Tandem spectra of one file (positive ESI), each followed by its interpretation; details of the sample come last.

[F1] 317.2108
strong (>30%): 93.0685 105.0703 [C8H9+] 107.0854 [C8H11+] 111.0418 119.0855 [C9H11+] 129.9718 148.0825 173.0948
medium (5-30%): 57.0327 [C3H5O+] 81.0703 [C6H9+] 91.0540 [C7H7+] 105.0321 144.0881 159.0775 160.0850 169.1013 [C13H13+] 184.1192 203.1069 [C13H15O2+]
-> Ion formula C20H29O3+; adduct and structure open. Confidence 0.99. Retention 4.5 min.

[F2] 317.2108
strong (>30%): 67.0547 [C5H7+] 77.0406 79.0539 [C6H7+] 81.0689 [C6H9+] 91.0549 [C7H7+] 105.0712 107.0859 [C8H11+]
medium (5-30%): 55.0185 [C3H3O+] 74.0591 95.0858 [C7H11+] 98.9335 115.0537 [C9H7+] 117.0696 [C9H9+] 129.0701 [C10H9+] 157.1000 181.0980 210.0976 236.0909
-> Ion formula C20H29O3+; adduct and structure open. Confidence 1.00. Retention 4.5 min.

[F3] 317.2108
strong (>30%): 55.0542 [C4H7+] 57.0692 [C4H9+] 67.0537 [C5H7+] 69.0705 [C5H9+] 81.0701 [C6H9+] 84.9622 95.0856 [C7H11+] 109.0994 119.0850 [C9H11+] 121.0651 [C8H9O+] 145.1010 [C11H13+] 147.0753 156.0926 [C12H12+•] 157.1008 [C12H13+] 159.0791 163.1087 182.1056 198.1175
-> Ion formula C20H29O3+; adduct and structure open. Confidence 0.97. Retention 4.6 min.

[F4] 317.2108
strong (>30%): 55.0547 [C4H7+] 56.0498 57.0710 79.0537 [C6H7+] 81.0698 [C6H9+] 91.0548 [C7H7+] 93.0689 [C7H9+] 107.0861 [C8H11+] 109.1017 [C8H13+] 117.0695 [C9H9+] 131.0897 145.0878 149.0955 [C10H13O+] 152.1144 173.0856 173.1380 182.1075
medium (5-30%): 135.0795 [C9H11O+]
-> Ion formula C20H29O3+; adduct and structure open. Confidence 0.99. Retention 4.7 min.

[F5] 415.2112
strong (>30%): 91.0544 [C7H7+] 119.0855 [C9H11+] 120.0891
medium (5-30%): 56.9638 71.0488 [C4H7O+] 73.0293 [C3H5O2+] 78.0458 [C6H6+•] 81.0020 83.0126 [C4H3O2+] 92.0581 104.0618 [C8H8+•] 115.0551 [C9H7+] 117.0683 156.8877 175.9347 195.1032 197.1297 214.1088
-> Ion formula C24H31O6+; adduct and structure open. Confidence 0.91. Retention 4.8 min.
Candidates, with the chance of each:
- Schizandrin, COc1cc2c(c(OC)c1OC)-c1c(cc(OC)c(OC)c1OC)CC(C)(O)C(C)C2 as [M+H-H2O]+ 0.15
- CCc1ccc(C2OC3COC(c4ccc(CC)cc4)OC3C(C(O)CO)O2)cc1 as [M+H]+ 0.08
- not listed 0.77

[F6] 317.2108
strong (>30%): 55.0548 [C4H7+] 66.0424 79.0540 [C6H7+] 81.0708 [C6H9+] 82.0733 91.0542 [C7H7+] 95.0869 133.0999 145.0632 168.0963
medium (5-30%): 93.0693 [C7H9+] 105.0706 [C8H9+] 107.0860 [C8H11+] 109.0983 118.0739 121.0643 [C8H9O+] 131.0826 157.1008 [C12H13+]
-> Ion formula C20H29O3+; adduct and structure open. Confidence 1.00. Retention 4.9 min.
Candidates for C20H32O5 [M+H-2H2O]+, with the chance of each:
- PGI2, CCCCCC(O)C=CC1C(O)CC2OC(=CCCCC(=O)O)CC21 0.09
- Prostaglandin H2, CCCCCC(O)C=CC1C2CC(OO2)C1CC=CCCCC(=O)O 0.06
- not listed 0.85

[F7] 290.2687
strong (>30%): 56.0492 [C3H6N+] 57.0705 [C4H9+] 58.0646 [C3H8N+] 74.0613
medium (5-30%): 72.0889 88.0745 121.0643 194.0853 210.2236 251.8118
-> Ion formula C16H36NO3+; adduct and structure open. Confidence 0.99. Retention 4.9 min.
Candidates, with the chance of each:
- 16-hydroxypalmitic acid, O=C(O)CCCCCCCCCCCCCCCO as [M+NH4]+ 0.14
- 1-(2-butoxyethoxy)-3-(3-ethylpentan-3-ylamino)propan-2-ol, CCCCOCCOCC(O)CNC(CC)(CC)CC as [M+H]+ 0.04
- 1-(2-butoxyethoxy)-3-(heptan-2-ylamino)propan-2-ol, CCCCCC(C)NCC(O)COCCOCCCC as [M+H]+ 0.04
- not listed 0.78

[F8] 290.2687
strong (>30%): 71.0855 [C5H11+] 122.0801 [C4H12NO3+] 242.2481 [C15H32NO+ (CH4O2 lost)] 247.1801
medium (5-30%): 74.0583 83.0864 [C6H11+] 89.0589 133.0998 137.0454 263.0793 272.2594 [C16H34NO2+ (H2O lost)] 274.0701 290.2726
weak (<5%): 229.1579
-> Ion formula C16H36NO3+; adduct and structure open. Confidence 0.95. Retention 4.9 min.
Candidates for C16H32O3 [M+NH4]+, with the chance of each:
- hydroxyhexadecanoate, CCCCCCCCCCCCCCC(O)C(=O)O 0.11
- not listed 0.89

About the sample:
Species: Tunicata
Instrument: 6545 Q-TOF LC/MS
Preparation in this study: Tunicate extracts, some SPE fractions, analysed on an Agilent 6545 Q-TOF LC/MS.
Method: Agilent 6545 Q-TOF LC/MS
Material: tunicate
Project: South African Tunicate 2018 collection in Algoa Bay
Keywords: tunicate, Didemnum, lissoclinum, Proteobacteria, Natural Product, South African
